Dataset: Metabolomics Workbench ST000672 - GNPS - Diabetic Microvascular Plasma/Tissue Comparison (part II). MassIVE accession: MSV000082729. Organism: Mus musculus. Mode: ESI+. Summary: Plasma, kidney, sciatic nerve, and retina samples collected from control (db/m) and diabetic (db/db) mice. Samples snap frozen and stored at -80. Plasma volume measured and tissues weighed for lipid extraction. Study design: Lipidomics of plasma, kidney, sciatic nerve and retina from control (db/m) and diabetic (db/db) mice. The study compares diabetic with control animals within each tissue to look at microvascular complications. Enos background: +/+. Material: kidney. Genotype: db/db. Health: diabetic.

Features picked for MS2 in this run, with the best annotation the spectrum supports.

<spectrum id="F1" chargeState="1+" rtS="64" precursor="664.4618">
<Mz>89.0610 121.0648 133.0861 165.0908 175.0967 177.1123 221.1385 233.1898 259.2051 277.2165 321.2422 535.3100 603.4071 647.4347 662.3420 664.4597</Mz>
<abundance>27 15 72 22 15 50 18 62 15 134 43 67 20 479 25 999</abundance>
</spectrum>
Assigned ions: 647.4347 C34H63O11+, 277.2165 C18H29O2+, 133.0861 C6H13O3+. Likely formula C34H62O11 ([M+NH4]+, ion C34H66NO11+). Class: Benzene and substituted derivatives.
Structure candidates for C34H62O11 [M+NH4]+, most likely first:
Oxtoxynol-10, CC(C)(C)CC(C)(C)c1ccc(OCCOCCOCCOCCOCCOCCOCCOCCOCCOCCO)cc1 (48%)
something else (52%)

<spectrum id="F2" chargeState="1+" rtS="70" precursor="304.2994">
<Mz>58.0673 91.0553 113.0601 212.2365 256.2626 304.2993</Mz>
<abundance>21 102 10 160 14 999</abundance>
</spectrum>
Peaks explained: 212.2365 C14H30N+, 91.0553 C7H7+. [M]+ of C21H38N: Benzododecinium, CCCCCCCCCCCC[N+](C)(C)Cc1ccccc1, or an isomer much like it.
Structure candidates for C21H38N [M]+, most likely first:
Benzododecinium, CCCCCCCCCCCC[N+](C)(C)Cc1ccccc1 (94%)
something else (6%)

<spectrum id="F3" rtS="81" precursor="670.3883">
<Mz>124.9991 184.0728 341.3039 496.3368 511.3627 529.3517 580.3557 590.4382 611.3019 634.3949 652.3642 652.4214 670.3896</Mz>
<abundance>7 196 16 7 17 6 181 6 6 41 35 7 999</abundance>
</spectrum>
Unassigned.

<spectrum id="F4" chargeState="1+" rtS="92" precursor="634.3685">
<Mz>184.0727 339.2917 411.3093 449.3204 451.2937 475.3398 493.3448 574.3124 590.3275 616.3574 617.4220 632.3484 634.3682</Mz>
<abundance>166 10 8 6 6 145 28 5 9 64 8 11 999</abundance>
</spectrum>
Ion formula C31H57NO10P+; adduct and structure open.

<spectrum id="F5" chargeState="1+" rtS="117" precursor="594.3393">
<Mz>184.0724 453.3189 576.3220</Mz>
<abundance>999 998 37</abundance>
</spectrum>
Ion formula C28H53NO10P+; adduct and structure open. Class: Glycerophospholipids.

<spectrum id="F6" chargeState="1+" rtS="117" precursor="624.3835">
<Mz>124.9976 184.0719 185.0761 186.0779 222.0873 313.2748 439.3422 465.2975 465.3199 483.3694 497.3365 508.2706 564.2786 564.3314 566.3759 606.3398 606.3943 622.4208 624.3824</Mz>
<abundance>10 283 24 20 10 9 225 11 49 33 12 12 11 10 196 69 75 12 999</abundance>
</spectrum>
Ion formula C30H59NO10P+; adduct and structure open. Class: Glycerophospholipids.

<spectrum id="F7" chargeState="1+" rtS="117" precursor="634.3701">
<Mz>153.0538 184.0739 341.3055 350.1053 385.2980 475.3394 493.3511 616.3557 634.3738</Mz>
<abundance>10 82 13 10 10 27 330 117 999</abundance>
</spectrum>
Ion formula C31H57NO10P+; adduct and structure open. Class: Glycerophospholipids.

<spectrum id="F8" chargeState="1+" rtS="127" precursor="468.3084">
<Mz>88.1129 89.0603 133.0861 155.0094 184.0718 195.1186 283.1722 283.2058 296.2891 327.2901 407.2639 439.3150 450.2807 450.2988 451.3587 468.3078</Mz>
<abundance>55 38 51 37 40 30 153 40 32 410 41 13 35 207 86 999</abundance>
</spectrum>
Fragments: 450.2988 C22H45NO6P+, 327.2901 C20H39O3+, 155.0094 C3H8O5P+, 133.0861 C6H13O3+, 89.0603 C4H9O2+, 88.1129 C5H14N+. Ion formula C22H47NO7P+; adduct and structure open. Class: Glycerophospholipids.

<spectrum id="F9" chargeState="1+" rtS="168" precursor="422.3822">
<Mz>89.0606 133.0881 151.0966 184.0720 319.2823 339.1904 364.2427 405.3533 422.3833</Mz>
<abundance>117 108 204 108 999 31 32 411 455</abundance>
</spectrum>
Fragments: 319.2823 C18H39O4+, 151.0966 C6H15O4+. Likely formula C23H48O5 ([M+NH4]+, ion C23H52NO5+).

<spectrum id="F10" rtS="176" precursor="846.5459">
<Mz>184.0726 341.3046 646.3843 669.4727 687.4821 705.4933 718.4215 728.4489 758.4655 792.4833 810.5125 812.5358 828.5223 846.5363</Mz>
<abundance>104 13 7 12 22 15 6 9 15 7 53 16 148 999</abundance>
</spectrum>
Unassigned.

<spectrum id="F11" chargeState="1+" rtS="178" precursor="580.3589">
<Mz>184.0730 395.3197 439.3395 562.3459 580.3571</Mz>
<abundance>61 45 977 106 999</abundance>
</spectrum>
Ion formula C28H55NO9P+; adduct and structure open. Class: Glycerophospholipids.

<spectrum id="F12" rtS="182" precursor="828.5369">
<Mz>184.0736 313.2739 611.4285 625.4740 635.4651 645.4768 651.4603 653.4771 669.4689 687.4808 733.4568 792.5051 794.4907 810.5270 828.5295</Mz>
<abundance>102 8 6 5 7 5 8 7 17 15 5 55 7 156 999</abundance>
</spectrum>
Not annotated.

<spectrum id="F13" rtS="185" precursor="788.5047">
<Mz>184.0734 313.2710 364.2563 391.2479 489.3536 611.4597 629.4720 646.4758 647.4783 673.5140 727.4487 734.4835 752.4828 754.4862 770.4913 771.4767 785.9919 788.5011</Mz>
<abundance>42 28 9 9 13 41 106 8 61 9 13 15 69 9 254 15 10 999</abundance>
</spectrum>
Unknown.

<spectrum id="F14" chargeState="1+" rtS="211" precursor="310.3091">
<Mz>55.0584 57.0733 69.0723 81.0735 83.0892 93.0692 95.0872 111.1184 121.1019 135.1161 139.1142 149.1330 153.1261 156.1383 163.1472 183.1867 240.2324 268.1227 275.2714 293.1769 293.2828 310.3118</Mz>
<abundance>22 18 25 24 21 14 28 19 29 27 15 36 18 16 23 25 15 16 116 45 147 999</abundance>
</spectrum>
Ion formula C20H40NO+; adduct and structure open.

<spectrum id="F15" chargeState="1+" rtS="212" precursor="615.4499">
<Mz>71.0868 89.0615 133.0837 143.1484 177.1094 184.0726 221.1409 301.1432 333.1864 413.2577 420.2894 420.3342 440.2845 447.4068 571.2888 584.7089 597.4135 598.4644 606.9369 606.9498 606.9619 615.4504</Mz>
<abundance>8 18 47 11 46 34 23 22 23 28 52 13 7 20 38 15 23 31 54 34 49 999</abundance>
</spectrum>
Assigned ions: 420.2894 C21H43NO5P+, 413.2577 C21H38N2O4P+, 333.1864 C23H25O2+. [M+H]+ of SM 28:3;O2, C33H63N2O6P (rule-based lipid annotation).

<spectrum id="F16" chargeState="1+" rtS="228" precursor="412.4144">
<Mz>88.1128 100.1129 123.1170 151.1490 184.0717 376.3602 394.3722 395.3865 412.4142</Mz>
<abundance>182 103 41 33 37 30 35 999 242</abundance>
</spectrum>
Assigned ions: 395.3865 C26H51O2+, 88.1128 C5H14N+. Ion formula C26H54NO2+; adduct and structure open.
Structure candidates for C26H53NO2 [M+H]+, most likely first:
N-(1-hydroxyhexan-2-yl)icosanamide, CCCCCCCCCCCCCCCCCCCC(=O)NC(CO)CCCC (11%)
2-aminoethyl tetracosanoate, CCCCCCCCCCCCCCCCCCCCCCCC(=O)OCCN (4%)
CCCCCCCCCCCCCCCCCCCC(=O)NCCCCCCO (in silico) (4%)
something else (81%)

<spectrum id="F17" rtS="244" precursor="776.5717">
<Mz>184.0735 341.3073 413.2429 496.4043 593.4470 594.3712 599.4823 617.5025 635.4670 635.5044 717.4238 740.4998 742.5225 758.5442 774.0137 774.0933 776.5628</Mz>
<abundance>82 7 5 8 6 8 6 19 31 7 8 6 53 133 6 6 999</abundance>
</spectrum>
Not annotated.

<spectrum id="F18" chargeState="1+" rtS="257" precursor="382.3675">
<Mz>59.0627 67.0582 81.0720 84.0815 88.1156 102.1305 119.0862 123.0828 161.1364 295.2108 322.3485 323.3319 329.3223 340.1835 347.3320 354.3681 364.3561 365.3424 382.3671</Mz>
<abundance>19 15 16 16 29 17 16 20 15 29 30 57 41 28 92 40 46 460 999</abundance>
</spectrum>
Fragments: 365.3424 C24H45O2+, 347.3320 C24H43O+, 323.3319 C22H43O+. Ion formula probably C24H48NO2+.

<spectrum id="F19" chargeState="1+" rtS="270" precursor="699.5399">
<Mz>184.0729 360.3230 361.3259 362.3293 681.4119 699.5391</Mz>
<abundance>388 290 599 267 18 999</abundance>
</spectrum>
Lipid: SM 34:3;O2 (C39H75N2O6P, [M+H]+).

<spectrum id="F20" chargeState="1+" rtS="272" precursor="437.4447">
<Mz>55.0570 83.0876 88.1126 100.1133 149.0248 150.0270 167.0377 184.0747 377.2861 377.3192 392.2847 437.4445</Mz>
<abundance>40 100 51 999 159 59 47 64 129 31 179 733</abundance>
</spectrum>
Likely formula C28H56N2O ([M+H]+, ion C28H57N2O+).

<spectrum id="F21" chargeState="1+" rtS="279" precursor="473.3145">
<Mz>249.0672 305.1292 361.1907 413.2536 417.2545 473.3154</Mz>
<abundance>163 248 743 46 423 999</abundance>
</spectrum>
Assigned ions: 417.2545 C25H38O3P+, 361.1907 C21H30O3P+, 305.1292 C17H22O3P+. Likely formula C29H45O3P ([M+H]+, ion C29H46O3P+).
Structure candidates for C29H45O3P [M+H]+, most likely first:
CC(C)(C)c1ccc(OP(C)(=O)Oc2ccc(C(C)(C)C)cc2C(C)(C)C)c(C(C)(C)C)c1 (25%)
bis(2,4-ditert-butylphenyl) methyl phosphite, COP(Oc1ccc(C(C)(C)C)cc1C(C)(C)C)Oc1ccc(C(C)(C)C)cc1C(C)(C)C (14%)
Cc1cc(C(C)(C)C)c(OP(O)Oc2ccc(C(C)(C)C)cc2C(C)(C)C)c(C(C)(C)C)c1 (11%)
something else (50%)

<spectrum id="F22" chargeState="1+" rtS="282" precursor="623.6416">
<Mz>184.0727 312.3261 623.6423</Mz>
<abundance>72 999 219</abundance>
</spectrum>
Ion formula C40H83N2O2+; adduct and structure open.

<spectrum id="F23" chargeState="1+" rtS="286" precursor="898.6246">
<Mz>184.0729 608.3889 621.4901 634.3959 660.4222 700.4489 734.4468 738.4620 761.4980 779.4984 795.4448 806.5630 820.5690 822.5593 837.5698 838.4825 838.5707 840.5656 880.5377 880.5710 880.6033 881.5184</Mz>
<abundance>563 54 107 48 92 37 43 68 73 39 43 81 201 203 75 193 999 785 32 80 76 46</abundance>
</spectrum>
Level 4: C53H89NO8P+.

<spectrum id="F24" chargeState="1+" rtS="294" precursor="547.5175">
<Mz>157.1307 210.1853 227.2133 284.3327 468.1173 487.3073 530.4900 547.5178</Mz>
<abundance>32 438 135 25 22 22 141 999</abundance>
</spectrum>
Fragment formulas: 530.4900 C35H64NO2+, 227.2133 C13H27N2O+, 210.1853 C13H24NO+. Formula only (level 4): ion C35H67N2O2+; adduct uncertain.

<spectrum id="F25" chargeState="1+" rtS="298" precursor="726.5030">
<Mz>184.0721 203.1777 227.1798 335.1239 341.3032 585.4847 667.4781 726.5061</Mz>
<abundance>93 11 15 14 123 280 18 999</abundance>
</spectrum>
Ion formula C40H73NO8P+; adduct and structure open. Class: Glycerophospholipids.
